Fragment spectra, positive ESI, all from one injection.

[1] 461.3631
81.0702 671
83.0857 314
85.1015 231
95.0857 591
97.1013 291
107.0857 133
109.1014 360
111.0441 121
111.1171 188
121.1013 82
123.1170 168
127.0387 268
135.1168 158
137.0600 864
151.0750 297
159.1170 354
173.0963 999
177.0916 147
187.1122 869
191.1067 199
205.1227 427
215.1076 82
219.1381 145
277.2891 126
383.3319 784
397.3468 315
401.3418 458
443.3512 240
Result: The ion is C29H49O4+. Retention time: 365 s.
Peaks: 443.3512 = C29H47O3+ (loss of H2O); 401.3418 = C27H45O2+ (loss of C2H4O2); 397.3468 = C28H45O+ (loss of CH2O2 + H2O); 383.3319 = C27H43O+ (loss of C2H6O3); 277.2891 = C20H37+; 219.1381 = C14H19O2+; 215.1076 = C14H15O2+; 205.1227 = C13H17O2+; 191.1067 = C12H15O2+; 187.1122 = C13H15O+; 177.0916 = C11H13O2+; 173.0963 = C12H13O+; 159.1170 = C12H15+; 151.0750 = C9H11O2+; 137.0600 = C8H9O2+; 135.1168 = C10H15+; 127.0387 = C6H7O3+; 123.1170 = C9H15+; 121.1013 = C9H13+; 111.1171 = C8H15+; 111.0441 = C6H7O2+; 109.1014 = C8H13+; 107.0857 = C8H11+; 97.1013 = C7H13+; 95.0857 = C7H11+; 85.1015 = C6H13+; 83.0857 = C6H11+; 81.0702 = C6H9+

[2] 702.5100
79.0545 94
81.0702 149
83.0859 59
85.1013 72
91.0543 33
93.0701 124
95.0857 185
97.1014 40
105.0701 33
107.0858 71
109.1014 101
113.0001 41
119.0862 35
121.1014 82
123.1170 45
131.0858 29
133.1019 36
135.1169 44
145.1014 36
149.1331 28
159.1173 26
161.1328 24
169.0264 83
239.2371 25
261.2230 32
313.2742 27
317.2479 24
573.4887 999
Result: The ion is C38H73NO8P+. Likely class: Glycerophospholipids. Retention time: 362 s.
Peaks: 573.4887 = C37H65O4+; 169.0264 = C4H10O5P+; 135.1169 = C10H15+; 123.1170 = C9H15+; 121.1014 = C9H13+; 113.0001 = CH6O4P+; 109.1014 = C8H13+; 107.0858 = C8H11+; 95.0857 = C7H11+; 93.0701 = C7H9+; 85.1013 = C6H13+; 83.0859 = C6H11+; 81.0702 = C6H9+; 79.0545 = C6H7+

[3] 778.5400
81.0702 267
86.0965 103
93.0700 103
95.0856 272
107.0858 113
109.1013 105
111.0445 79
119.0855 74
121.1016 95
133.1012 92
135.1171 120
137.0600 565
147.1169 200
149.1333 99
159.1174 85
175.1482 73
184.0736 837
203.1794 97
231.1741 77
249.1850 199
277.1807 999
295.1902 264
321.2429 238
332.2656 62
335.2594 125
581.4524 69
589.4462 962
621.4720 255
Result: Lipid: PC 36:6 (C44H76NO8P, [M+H]+). Retention time: 363 s.
Peaks: 581.4524 = C31H66O7P+; 335.2594 = C21H35O3+; 321.2429 = C20H33O3+; 295.1902 = C17H27O4+; 277.1807 = C17H25O3+; 249.1850 = C16H25O2+; 231.1741 = C16H23O+; 203.1794 = C15H23+; 184.0736 = C5H15NO4P+; 175.1482 = C13H19+; 159.1174 = C12H15+; 149.1333 = C11H17+; 147.1169 = C11H15+; 137.0600 = C8H9O2+; 135.1171 = C10H15+; 133.1012 = C10H13+; 121.1016 = C9H13+; 119.0855 = C9H11+; 111.0445 = C6H7O2+; 109.1013 = C8H13+; 107.0858 = C8H11+; 95.0856 = C7H11+; 93.0700 = C7H9+; 86.0965 = C5H12N+; 81.0702 = C6H9+

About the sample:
Organism: Cucumis melo (melon)
MS platform: Q Exactive
This injection: material: leaves; treatment: co-inoculation Pseudomonas chlororaphis 1606 + Bacillus subtilis 3610; time: 5 days
Data set: bacterized leaves
